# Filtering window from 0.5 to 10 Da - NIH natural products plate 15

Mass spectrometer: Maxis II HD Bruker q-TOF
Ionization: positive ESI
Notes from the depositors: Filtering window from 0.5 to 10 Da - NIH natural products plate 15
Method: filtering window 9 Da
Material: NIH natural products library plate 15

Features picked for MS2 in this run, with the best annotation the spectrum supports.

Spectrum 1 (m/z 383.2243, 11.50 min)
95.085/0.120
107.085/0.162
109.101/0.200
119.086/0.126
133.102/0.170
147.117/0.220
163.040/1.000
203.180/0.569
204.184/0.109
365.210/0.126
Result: [M+H]+ of 7-[(6-hydroxy-5,5,8a-trimethyl-2-methylidene-3,4,4a,6,7,8-hexahydro-1H-naphthalen-1-yl)methoxy]chromen-2-one (C24H30O4); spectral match. C1CC2(C)C(COc3ccc4ccc(=O)oc4c3)C(=C)CCC2C(C)(C)C1O A positional isomer or stereoisomer could give the same spectrum.

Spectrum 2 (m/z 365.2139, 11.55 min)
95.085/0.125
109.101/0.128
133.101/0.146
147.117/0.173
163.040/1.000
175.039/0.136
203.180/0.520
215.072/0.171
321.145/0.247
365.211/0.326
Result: The ion is C24H29O3+. Likely class: Coumarins and derivatives. Estimated probability 1.00.

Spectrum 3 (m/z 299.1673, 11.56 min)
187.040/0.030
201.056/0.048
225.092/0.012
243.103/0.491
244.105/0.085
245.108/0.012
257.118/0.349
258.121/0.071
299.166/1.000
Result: Fragments: 257.118 C16H17O3+, 243.103 C15H15O3+. C19H23O3+; most likely C19H22O3 as [M+H]+. No structure assigned. Likely class: Coumarins and derivatives. Estimated probability 0.99.
Structure candidates for C19H22O3 [M+H]+, most likely first: C=CC(C)(C)c1cc2cc(CC=C(C)C)c(O)cc2oc1=O 0.13; not listed 0.87

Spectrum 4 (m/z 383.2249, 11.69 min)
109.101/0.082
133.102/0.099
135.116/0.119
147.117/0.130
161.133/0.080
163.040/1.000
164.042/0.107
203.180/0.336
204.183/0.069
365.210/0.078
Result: C24H30O4, seen as [M+H]+. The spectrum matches 7-[(6-hydroxy-5,5,8a-trimethyl-2-methylidene-3,4,4a,6,7,8-hexahydro-1H-naphthalen-1-yl)methoxy]chromen-2-one, C=C1CCC2C(C)(C)C(O)CCC2(C)C1COc1ccc2ccc(=O)oc2c1 (MSI level 2). The spectrum does not separate it from 7-[(6-hydroxy-2,5,5,8a-tetramethyl-1,4,4a,6,7,8-hexahydronaphthalen-1-yl)methoxy]chromen-2-one (CC1=CCC2C(C)(C)C(O)CCC2(C)C1COc1ccc2ccc(=O)oc2c1).

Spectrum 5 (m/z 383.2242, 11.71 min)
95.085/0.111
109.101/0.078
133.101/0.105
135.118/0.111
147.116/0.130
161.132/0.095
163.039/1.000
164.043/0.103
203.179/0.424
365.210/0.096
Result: Main product ions: 203.179 C15H23+, 163.039 C9H7O3+. Level 2: 7-[(6-hydroxy-5,5,8a-trimethyl-2-methylidene-3,4,4a,6,7,8-hexahydro-1H-naphthalen-1-yl)methoxy]chromen-2-one | C24H30O4 | [M+H]+ | C1CC(=C)C(COc2ccc3ccc(=O)oc3c2)C2(C)CCC(O)C(C)(C)C12 The isomer 7-[(6-hydroxy-2,5,5,8a-tetramethyl-1,4,4a,6,7,8-hexahydronaphthalen-1-yl)methoxy]chromen-2-one (CC1=CCC2C(C)(C)C(O)CCC2(C)C1COc1ccc2ccc(=O)oc2c1) fits about as well.

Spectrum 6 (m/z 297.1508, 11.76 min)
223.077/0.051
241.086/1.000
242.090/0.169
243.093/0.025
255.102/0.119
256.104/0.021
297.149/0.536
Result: Assigned ions: 255.102 C16H15O3+, 241.086 C15H13O3+. The ion is C19H21O3+. Likely class: Coumarins and derivatives. Estimated probability 1.00.

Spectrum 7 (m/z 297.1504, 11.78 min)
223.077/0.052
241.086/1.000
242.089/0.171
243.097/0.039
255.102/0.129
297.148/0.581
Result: C19H21O3+; most likely C19H20O3 as [M+H]+. No structure assigned. Estimated probability 0.95.
Structure candidates for C19H20O3 [M+H]+, most likely first: Dimethyl allyl xanthyletin, C=CC(C)(C)c1cc2cc3c(cc2oc1=O)OC(C)(C)C=C3 0.09; exo-Dehydrochalepin, C=CC(C)(C)c1cc2cc3c(cc2oc1=O)OC(C(=C)C)C3 0.04; not listed 0.87

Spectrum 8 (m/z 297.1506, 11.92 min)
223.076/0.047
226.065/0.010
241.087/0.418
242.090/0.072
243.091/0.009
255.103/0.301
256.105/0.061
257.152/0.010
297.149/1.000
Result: Fragment formulas: 255.103 C16H15O3+, 241.087 C15H13O3+, 223.076 C15H11O2+. The ion is C19H21O3+. Estimated probability 1.00.

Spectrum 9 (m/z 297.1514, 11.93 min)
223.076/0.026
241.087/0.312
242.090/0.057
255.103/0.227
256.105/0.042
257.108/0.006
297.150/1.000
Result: C19H21O3+; most likely C19H20O3 as [M+H]+. No structure assigned. Likely class: Coumarins and derivatives. Estimated probability 0.95.
Structure candidates for C19H20O3 [M+H]+, most likely first: Dimethyl allyl xanthyletin, C=CC(C)(C)c1cc2cc3c(cc2oc1=O)OC(C)(C)C=C3 0.09; exo-Dehydrochalepin, C=CC(C)(C)c1cc2cc3c(cc2oc1=O)OC(C(=C)C)C3 0.04; not listed 0.87

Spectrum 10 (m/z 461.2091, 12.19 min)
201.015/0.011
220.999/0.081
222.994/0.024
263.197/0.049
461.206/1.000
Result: C24H35ClNaO5+; most likely C24H35ClO5 as [M+Na]+. No structure assigned. Estimated probability 0.97.
Structure candidates for C24H35ClO5 [M+Na]+, most likely first: COC(C)(C)C(O)CCC(C)=CCCC(C)=CCc1c(O)c(Cl)c(C)c(C=O)c1O 0.23; CC(=CCc1c(O)c(Cl)c(C)c(C=O)c1O)CCC=C(C)CCCC(O)C(C)(C)O (in silico) 0.12; not listed 0.65

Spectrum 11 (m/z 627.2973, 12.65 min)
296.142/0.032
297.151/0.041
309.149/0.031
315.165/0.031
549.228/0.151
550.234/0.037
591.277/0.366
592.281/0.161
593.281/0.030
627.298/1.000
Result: Ion C32H36FN10O3+; neutral C32H35FN10O3, RDBE 20; structure open.

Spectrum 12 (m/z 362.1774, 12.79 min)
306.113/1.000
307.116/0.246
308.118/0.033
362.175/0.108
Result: C23H24NO3+; most likely C23H23NO3 as [M+H]+. No structure assigned. Estimated probability 0.95.
Structure candidates for C23H23NO3 [M+H]+, most likely first: severifoline, CC(C)=CCc1c2c(c3[nH]c4ccccc4c(=O)c3c1O)C=CC(C)(C)O2 0.21; not listed 0.79
